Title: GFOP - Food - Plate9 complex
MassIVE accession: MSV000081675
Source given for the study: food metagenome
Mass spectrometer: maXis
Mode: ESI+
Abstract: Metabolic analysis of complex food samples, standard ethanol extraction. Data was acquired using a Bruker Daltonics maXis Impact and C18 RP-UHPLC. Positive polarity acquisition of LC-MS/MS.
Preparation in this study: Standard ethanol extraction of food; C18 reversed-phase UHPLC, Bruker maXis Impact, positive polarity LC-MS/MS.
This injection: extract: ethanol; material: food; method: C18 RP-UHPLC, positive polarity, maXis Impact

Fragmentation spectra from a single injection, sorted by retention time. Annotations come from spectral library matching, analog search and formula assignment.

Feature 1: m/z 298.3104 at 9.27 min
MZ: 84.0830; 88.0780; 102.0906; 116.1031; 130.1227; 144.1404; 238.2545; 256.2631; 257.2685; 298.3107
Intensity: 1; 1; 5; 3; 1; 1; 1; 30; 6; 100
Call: Likely formula C19H39NO ([M+H]+, ion C19H40NO+).
Assigned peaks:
  102.0906 C5H12NO+
  130.1227 C7H16NO+
  256.2631 C16H34NO+ (loss of C3H6)
  298.3107 C19H40NO+ precursor

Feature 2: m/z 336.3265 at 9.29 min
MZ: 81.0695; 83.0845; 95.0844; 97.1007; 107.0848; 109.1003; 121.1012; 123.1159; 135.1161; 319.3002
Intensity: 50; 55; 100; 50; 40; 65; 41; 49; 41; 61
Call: Likely formula C22H41NO ([M+H]+, ion C22H42NO+).
Assigned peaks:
  81.0695 C6H9+
  83.0845 C6H11+
  95.0844 C7H11+
  97.1007 C7H13+
  107.0848 C8H11+
  109.1003 C8H13+
  121.1012 C9H13+
  123.1159 C9H15+
  135.1161 C10H15+

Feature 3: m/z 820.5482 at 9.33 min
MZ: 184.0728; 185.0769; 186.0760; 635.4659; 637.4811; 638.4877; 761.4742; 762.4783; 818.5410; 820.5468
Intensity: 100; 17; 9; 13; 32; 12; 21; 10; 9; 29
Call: Ion formula C44H80NNaO9P+; adduct and structure open. Class: Glycerophospholipids.
Assigned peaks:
  635.4659 C41H63O5+

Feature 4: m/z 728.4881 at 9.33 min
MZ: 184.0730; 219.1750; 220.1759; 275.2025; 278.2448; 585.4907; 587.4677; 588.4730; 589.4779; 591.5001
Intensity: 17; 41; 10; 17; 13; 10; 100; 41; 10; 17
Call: Ion formula C39H71NO9P+; adduct and structure open. Class: Glycerophospholipids.
Assigned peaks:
  184.0730 C5H15NO4P+
  278.2448 C18H32NO+

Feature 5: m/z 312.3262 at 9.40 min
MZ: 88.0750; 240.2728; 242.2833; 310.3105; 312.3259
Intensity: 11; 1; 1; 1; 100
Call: Likely formula C20H41NO ([M+H]+, ion C20H42NO+).
Chance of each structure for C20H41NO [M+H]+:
  N-hexadecylbutanamide, CCCCCCCCCCCCCCCCNC(=O)CCC: 15%
  N-hexadecyl-2-methylpropanamide, CCCCCCCCCCCCCCCCNC(=O)C(C)C: 6%
  4-hexadecylmorpholine, CCCCCCCCCCCCCCCCN1CCOCC1: 4%
  other: 75%
Assigned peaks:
  88.0750 C4H10NO+
  242.2833 C16H36N+ (loss of C4H6O)
  312.3259 C20H42NO+ precursor

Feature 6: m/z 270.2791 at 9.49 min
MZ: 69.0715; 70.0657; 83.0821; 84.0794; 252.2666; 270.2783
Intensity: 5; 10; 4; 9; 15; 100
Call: Likely formula C17H35NO ([M+H]+, ion C17H36NO+).
Assigned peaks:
  70.0657 C4H8N+
  84.0794 C5H10N+
  252.2666 C17H34N+ (loss of H2O)
  270.2783 C17H36NO+ precursor

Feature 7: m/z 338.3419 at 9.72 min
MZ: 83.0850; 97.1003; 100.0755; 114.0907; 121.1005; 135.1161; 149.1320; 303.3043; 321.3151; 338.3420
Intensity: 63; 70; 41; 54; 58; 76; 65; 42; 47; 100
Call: Ion formula C22H44NO+; adduct and structure open. Class: Fatty Acyls.
Assigned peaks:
  83.0850 C6H11+
  97.1003 C7H13+
  100.0755 C5H10NO+
  114.0907 C6H12NO+
  121.1005 C9H13+
  135.1161 C10H15+
  149.1320 C11H17+
  303.3043 C22H39+ (loss of H2O + NH3)
  321.3151 C22H41O+ (loss of NH3)
  338.3420 C22H44NO+ precursor

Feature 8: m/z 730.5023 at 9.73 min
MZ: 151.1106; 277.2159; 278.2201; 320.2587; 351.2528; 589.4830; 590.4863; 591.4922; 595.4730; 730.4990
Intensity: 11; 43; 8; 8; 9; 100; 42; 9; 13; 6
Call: Likely formula C39H72NO9P ([M+H]+, ion C39H73NO9P+). Class: Glycerophospholipids.
Assigned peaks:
  151.1106 C10H15O+
  277.2159 C18H29O2+
  320.2587 C20H34NO2+
  351.2528 C21H35O4+
  589.4830 C37H65O5+
  730.4990 C39H73NO9P+ precursor

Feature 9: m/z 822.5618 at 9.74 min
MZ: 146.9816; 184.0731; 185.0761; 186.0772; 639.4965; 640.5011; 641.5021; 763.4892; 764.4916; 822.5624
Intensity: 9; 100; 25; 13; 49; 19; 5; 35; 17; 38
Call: Ion formula C44H82NNaO9P+; adduct and structure open. Class: Glycerophospholipids. Another ion of the same compound would help confirm this.
Assigned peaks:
  146.9816 C2H5NaO4P+
  763.4892 C41H73NaO9P+ (loss of C3H9N)
  822.5624 C44H82NNaO9P+ precursor

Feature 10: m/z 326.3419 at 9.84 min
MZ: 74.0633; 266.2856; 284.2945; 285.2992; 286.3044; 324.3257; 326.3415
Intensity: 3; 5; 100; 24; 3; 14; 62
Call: Likely formula C21H43NO ([M+H]+, ion C21H44NO+). Class: Fatty Acyls.
Chance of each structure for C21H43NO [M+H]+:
  N-propan-2-yloctadecanamide, CCCCCCCCCCCCCCCCCC(=O)NC(C)C: 33%
  16-methyl-N-propan-2-ylheptadecanamide, CC(C)CCCCCCCCCCCCCCC(=O)NC(C)C: 3%
  other: 64%
Assigned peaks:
  284.2945 C18H38NO+ (loss of C3H6)
  326.3415 C21H44NO+ precursor

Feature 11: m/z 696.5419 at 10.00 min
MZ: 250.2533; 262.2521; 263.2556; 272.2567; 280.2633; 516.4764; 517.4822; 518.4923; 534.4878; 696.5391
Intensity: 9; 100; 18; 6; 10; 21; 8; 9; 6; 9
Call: Likely formula C40H73NO8 ([M+H]+, ion C40H74NO8+). Class: Sphingolipids.
Assigned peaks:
  262.2521 C18H32N+
  272.2567 C16H34NO2+
  280.2633 C18H34NO+
  516.4764 C34H62NO2+
  518.4923 C34H64NO2+
  534.4878 C34H64NO3+
  696.5391 C40H74NO8+ precursor

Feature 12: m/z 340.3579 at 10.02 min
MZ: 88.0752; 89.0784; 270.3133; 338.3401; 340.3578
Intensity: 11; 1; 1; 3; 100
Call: Likely formula C22H45NO ([M+H]+, ion C22H46NO+).
Chance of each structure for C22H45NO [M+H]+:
  N-octadecylbutanamide, CCCCCCCCCCCCCCCCCCNC(=O)CCC: 11%
  4-octadecylmorpholine, CCCCCCCCCCCCCCCCCCN1CCOCC1: 6%
  2-methyl-N-octadecylpropanamide, CCCCCCCCCCCCCCCCCCNC(=O)C(C)C: 3%
  other: 80%
Assigned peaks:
  88.0752 C4H10NO+
  270.3133 C18H40N+ (loss of C4H6O)
  340.3578 C22H46NO+ precursor

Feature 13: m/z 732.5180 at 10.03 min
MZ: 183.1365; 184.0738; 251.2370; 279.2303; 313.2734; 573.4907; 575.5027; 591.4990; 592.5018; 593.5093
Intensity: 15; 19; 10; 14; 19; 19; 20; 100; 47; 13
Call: Ion formula C39H75NO9P+; adduct and structure open. Class: Glycerophospholipids.
Assigned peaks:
  183.1365 C11H19O2+
  184.0738 C12H10NO+
  251.2370 C17H31O+
  279.2303 C18H31O2+
  313.2734 C19H37O3+
  575.5027 C37H67O4+
  591.4990 C37H67O5+
  593.5093 C37H69O5+

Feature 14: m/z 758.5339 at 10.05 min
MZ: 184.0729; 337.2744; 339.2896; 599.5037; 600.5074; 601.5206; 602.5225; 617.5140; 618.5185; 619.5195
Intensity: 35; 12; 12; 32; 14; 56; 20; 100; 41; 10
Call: Ion formula C41H77NO9P+; adduct and structure open. Class: Glycerophospholipids.
Assigned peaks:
  184.0729 C5H15NO4P+
  599.5037 C39H67O4+
  617.5140 C39H69O5+

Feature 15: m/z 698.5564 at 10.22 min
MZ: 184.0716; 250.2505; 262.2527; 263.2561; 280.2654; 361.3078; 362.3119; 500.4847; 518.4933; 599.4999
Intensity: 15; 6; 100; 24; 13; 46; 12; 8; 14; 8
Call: Likely formula C40H75NO8 ([M+H]+, ion C40H76NO8+). Class: Sphingolipids.
Assigned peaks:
  184.0716 C9H12O4+•
  250.2505 C17H32N+
  262.2527 C18H32N+
  361.3078 C24H41O2+
  518.4933 C34H64NO2+
  599.4999 C39H67O4+ (loss of CH9NO4)

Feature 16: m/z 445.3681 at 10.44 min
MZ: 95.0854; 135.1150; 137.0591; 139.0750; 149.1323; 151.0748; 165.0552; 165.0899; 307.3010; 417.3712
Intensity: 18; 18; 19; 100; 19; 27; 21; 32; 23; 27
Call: Ion formula C29H49O3+; adduct and structure open.
Assigned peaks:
  95.0854 C7H11+
  137.0591 C8H9O2+
  139.0750 C8H11O2+
  149.1323 C11H17+
  151.0748 C9H11O2+
  165.0899 C10H13O2+
  417.3712 C28H49O2+ (loss of CO)

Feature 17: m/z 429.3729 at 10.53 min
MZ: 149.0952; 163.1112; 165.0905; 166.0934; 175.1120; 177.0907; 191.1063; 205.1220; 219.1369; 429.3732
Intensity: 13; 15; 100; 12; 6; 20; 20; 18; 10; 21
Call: Ion formula C29H49O2+; adduct and structure open. Class: Prenol lipids.
Assigned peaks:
  149.0952 C10H13O+
  163.1112 C11H15O+
  165.0905 C10H13O2+
  177.0907 C11H13O2+
  191.1063 C12H15O2+
  205.1220 C13H17O2+
  219.1369 C14H19O2+
  429.3732 C29H49O2+ precursor

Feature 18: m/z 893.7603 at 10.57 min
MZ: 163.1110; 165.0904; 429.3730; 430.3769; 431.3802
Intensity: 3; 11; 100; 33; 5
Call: Ion formula C58H101O6+; adduct and structure open.
Assigned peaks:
  165.0904 C10H13O2+
  429.3730 C29H49O2+

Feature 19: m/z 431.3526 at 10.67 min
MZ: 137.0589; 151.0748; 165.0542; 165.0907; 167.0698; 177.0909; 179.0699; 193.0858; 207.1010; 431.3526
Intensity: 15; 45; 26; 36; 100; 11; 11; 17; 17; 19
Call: Tentative composition C28H47O3+.
Assigned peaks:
  137.0589 C8H9O2+
  151.0748 C9H11O2+
  165.0542 C9H9O3+
  165.0907 C10H13O2+
  167.0698 C9H11O3+
  177.0909 C11H13O2+
  179.0699 C10H11O3+
  193.0858 C11H13O3+
  207.1010 C12H15O3+
  431.3526 C28H47O3+ precursor

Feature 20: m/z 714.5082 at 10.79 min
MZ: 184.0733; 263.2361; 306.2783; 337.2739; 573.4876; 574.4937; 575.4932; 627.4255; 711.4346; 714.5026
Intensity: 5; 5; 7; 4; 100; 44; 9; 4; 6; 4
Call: Ion formula C39H73NO8P+; adduct and structure open. Class: Glycerophospholipids.
Assigned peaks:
  184.0733 C5H15NO4P+
  263.2361 C18H31O+
  306.2783 C20H36NO+
  337.2739 C21H37O3+
  573.4876 C37H65O4+
  714.5026 C39H73NO8P+ precursor

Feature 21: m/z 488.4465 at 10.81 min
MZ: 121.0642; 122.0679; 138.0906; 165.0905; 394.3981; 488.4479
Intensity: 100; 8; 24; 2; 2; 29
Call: N-Tetracosanoyltyramine, C32H57NO2, [M+H]+, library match (level 2). SMILES C(CCCCCCC)CCCCCCCCCCCCCCCC(=O)NCCc1ccc(O)cc1 Chain isomers are possible.
Assigned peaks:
  121.0642 C8H9O+
  138.0906 C8H12NO+
  488.4479 C32H58NO2+ precursor

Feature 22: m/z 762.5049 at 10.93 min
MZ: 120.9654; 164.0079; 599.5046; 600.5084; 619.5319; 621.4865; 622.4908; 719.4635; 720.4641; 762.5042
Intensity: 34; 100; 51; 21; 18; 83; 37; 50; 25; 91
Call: Ion formula C41H74NNaO8P+; adduct and structure open. Class: Glycerophospholipids.
Assigned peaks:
  164.0079 C2H8NNaO4P+
  621.4865 C37H68NO4P+•
  720.4641 C39H70NaO8P+•
  762.5042 C41H74NNaO8P+ precursor

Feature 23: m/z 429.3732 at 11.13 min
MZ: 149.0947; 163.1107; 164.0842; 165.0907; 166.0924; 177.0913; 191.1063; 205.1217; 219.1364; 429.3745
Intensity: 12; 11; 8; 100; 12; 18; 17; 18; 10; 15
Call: Ion formula C29H49O2+; adduct and structure open.
Chance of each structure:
  Cc1c(C)c2c(c(C)c1O)C=CC(C)(CCCC(C)CCCC(C)CCCC(C)C)O2 as [M+H]+: 12%
  Tocopherylquinone, CC1=C(C)C(=O)C(CCC(C)(O)CCCC(C)CCCC(C)CCCC(C)C)=C(C)C1=O as [M+H-H2O]+: 9%
  Cc1c(C)c2c(c(C)c1O)CCC(C)(CCCC(C)CCCC(C)CCCC(C)(C)O)O2 as [M+H-H2O]+: 4%
  13-hydroxy-alpha-tocopherol, Cc1c(C)c2c(c(C)c1O)CCC(C)(CCCC(C)CCCC(C)CCCC(C)CO)O2 as [M+H-H2O]+: 3%
  other: 72%
Assigned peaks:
  149.0947 C10H13O+
  163.1107 C11H15O+
  165.0907 C10H13O2+
  191.1063 C12H15O2+
  205.1217 C13H17O2+
  219.1364 C14H19O2+
  429.3745 C29H49O2+ precursor

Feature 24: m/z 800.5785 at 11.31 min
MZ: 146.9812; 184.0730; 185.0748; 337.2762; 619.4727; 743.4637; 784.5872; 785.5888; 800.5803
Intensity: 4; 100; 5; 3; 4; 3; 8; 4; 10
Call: Lipid PC 36:3;O (C44H82NO9P, [M+H]+); chains and positions are not fixed.
Assigned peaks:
  184.0730 C5H15NO4P+
  800.5803 C44H83NO9P+ precursor

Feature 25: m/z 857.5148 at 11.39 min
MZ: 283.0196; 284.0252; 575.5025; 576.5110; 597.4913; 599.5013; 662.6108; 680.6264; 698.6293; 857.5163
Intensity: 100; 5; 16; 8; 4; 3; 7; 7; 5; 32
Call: Likely formula C43H79O13P ([M+Na]+, ion C43H79NaO13P+). Class: Glycerophospholipids.
Assigned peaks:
  575.5025 C37H67O4+
  857.5163 C43H79NaO13P+ precursor

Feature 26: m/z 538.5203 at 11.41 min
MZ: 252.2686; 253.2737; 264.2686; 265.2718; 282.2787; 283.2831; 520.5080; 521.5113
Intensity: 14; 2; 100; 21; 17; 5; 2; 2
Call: ceramide; Cer 18:1;O2/16:0; C34H67NO3; [M+H]+.
Assigned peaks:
  252.2686 C17H34N+
  264.2686 C18H34N+
  282.2787 C18H36NO+

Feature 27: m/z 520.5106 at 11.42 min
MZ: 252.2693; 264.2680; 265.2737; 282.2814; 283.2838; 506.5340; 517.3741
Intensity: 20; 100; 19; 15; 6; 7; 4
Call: Lipid: Cer 18:1;O2/16:0 (C34H67NO3, [M+H-H2O]+).
Assigned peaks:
  264.2680 C18H34N+

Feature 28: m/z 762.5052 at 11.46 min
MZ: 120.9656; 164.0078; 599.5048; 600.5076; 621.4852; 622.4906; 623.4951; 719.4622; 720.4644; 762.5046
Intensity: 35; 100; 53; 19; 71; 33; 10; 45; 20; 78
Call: Likely formula C41H74NO8P ([M+Na]+, ion C41H74NNaO8P+). Class: Glycerophospholipids.
Assigned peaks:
  164.0078 C2H8NNaO4P+
  719.4622 C39H69NaO8P+ (loss of C2H5N)
  762.5046 C41H74NNaO8P+ precursor

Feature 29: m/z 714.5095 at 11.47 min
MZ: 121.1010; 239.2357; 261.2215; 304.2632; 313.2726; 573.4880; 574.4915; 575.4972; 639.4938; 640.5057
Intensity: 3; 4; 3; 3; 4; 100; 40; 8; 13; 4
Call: [M+H]+ of PE 34:3, C39H72NO8P (rule-based lipid annotation). Sum composition; the individual chains are not resolved.
Assigned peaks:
  313.2726 C19H37O3+
  573.4880 C37H65O4+

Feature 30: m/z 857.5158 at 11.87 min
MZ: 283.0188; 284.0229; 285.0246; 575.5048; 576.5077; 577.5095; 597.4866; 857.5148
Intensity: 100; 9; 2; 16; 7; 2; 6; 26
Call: Likely formula C43H79O13P ([M+Na]+, ion C43H79NaO13P+).
Assigned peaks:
  597.4866 C39H65O4+
  857.5148 C43H79NaO13P+ precursor

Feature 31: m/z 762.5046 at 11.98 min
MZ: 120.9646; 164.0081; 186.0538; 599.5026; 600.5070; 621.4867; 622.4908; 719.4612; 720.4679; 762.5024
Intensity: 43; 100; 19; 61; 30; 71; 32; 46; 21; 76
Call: Likely formula C41H74NO8P ([M+Na]+, ion C41H74NNaO8P+).
Assigned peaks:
  164.0081 C2H8NNaO4P+
  186.0538 C11H8NO2+
  599.5026 C39H67O4+
  621.4867 C37H68NO4P+•
  719.4612 C39H69NaO8P+ (loss of C2H5N)
  720.4679 C39H70NaO8P+•
  762.5024 C41H74NNaO8P+ precursor

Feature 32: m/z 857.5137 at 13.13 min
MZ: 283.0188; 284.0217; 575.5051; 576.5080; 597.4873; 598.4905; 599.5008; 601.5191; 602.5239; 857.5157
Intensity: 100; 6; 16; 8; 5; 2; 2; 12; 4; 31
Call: Likely formula C43H79O13P ([M+Na]+, ion C43H79NaO13P+).
Assigned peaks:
  597.4873 C39H65O4+
  601.5191 C39H69O4+
  857.5157 C43H79NaO13P+ precursor

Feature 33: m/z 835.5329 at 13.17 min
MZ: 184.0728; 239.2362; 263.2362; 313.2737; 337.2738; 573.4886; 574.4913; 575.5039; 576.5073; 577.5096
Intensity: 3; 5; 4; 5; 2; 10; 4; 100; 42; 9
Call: Likely formula C43H79O13P ([M+H]+, ion C43H80O13P+). Class: Glycerophospholipids.
Assigned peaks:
  239.2362 C16H31O+
  263.2362 C18H31O+
  313.2737 C19H37O3+
  575.5039 C37H67O4+
